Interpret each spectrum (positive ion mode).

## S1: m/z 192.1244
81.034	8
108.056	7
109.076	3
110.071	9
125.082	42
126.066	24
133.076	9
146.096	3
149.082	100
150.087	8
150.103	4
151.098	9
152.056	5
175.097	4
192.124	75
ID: The ion is C9H14N5+. Estimated probability 1.00. RT = 0.5 min.
Peak formulas, by exact mass: 192.124 = C9H14N5+ precursor; 151.098 = C7H11N4+; 150.103 = C8H12N3+; 149.082 = C7H9N4+; 133.076 = C8H9N2+; 125.082 = C5H9N4+; 110.071 = C5H8N3+; 108.056 = C5H6N3+

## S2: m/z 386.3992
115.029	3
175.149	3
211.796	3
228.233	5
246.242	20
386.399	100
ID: The ion is C24H52NO2+. Estimated probability 0.98. RT = 3.4 min.
Candidates for C24H52NO2 [M]+, with the chance of each: didecyl-(2,3-dihydroxypropyl)-methylazanium, CCCCCCCCCC[N+](C)(CCCCCCCCCC)CC(O)CO, p=0.26; bis(2-hydroxyethyl)-bis(8-methylnonyl)azanium, CC(C)CCCCCCC[N+](CCO)(CCO)CCCCCCCC(C)C, p=0.04; none of these, p=0.70
Peak formulas, by exact mass: 386.399 = C24H52NO2+ precursor; 246.242 = C14H32NO2+; 228.233 = C14H30NO+

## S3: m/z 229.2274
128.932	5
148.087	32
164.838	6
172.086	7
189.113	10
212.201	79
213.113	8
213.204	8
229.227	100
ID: C13H29N2O+; most likely C13H28N2O as [M+H]+. No structure assigned. Estimated probability 0.92. RT = 4.0 min.
Candidates for C13H28N2O [M+H]+, with the chance of each: N-(3-aminopropyl)decanamide, CCCCCCCCCC(=O)NCCCN, p=0.12; N-(2-aminoethyl)undecanamide, CCCCCCCCCCC(=O)NCCN, p=0.06; CCCCCCCNC(=O)CCCCCN (in silico), p=0.03; none of these, p=0.79
Peak formulas, by exact mass: 229.227 = C13H29N2O+ precursor; 212.201 = C13H26NO+

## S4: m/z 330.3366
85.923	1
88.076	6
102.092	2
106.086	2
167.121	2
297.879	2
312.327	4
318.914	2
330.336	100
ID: The ion is C20H44NO2+. Estimated probability 1.00. RT = 3.6 min.
Peak formulas, by exact mass: 330.336 = C20H44NO2+ precursor; 312.327 = C20H42NO+

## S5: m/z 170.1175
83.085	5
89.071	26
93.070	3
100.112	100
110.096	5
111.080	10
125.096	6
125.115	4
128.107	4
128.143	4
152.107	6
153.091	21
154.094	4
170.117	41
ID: C9H16NO2+; most likely C9H15NO2 as [M+H]+. No structure assigned. Estimated probability 0.85. RT = 0.6 min.
Peak formulas, by exact mass: 170.117 = C9H16NO2+ precursor; 153.091 = C9H13O2+; 152.107 = C9H14NO+; 125.096 = C8H13O+; 111.080 = C7H11O+; 110.096 = C7H12N+; 100.112 = C6H14N+; 83.085 = C6H11+

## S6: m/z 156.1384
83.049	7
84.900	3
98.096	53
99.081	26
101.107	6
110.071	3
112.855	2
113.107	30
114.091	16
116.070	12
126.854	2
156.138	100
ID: C9H18NO+; most likely C9H17NO as [M+H]+. No structure assigned. Estimated probability 0.95. RT = 3.8 min.
Peak formulas, by exact mass: 156.138 = C9H18NO+ precursor; 114.091 = C6H12NO+; 99.081 = C6H11O+; 98.096 = C6H12N+; 83.049 = C5H7O+

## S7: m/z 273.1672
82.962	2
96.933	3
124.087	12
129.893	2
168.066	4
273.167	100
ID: C12H26NaO5+; most likely C12H26O5 as [M+Na]+. No structure assigned. Class: Organooxygen compounds. Another ion of the same compound would help confirm this. Estimated probability 0.92. RT = 0.6 min

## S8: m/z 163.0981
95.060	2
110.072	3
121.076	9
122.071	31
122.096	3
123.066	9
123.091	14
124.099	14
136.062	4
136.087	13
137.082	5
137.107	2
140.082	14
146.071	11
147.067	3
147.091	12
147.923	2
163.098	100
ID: The ion is C8H11N4+. Estimated probability 1.00. RT = 0.5 min.
Peak formulas, by exact mass: 163.098 = C8H11N4+ precursor; 147.067 = C7H7N4+; 146.071 = C8H8N3+; 137.082 = C6H9N4+; 136.087 = C7H10N3+; 123.091 = C7H11N2+; 123.066 = C5H7N4+; 122.071 = C6H8N3+; 121.076 = C7H9N2+; 110.072 = C5H8N3+; 95.060 = C5H7N2+

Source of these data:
MS platform: Q Exactive
Study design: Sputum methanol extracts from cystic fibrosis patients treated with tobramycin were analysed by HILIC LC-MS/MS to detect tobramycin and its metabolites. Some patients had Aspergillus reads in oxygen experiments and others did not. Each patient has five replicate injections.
Method: HILIC positive DDA Q Exactive
Run type: blank
Title: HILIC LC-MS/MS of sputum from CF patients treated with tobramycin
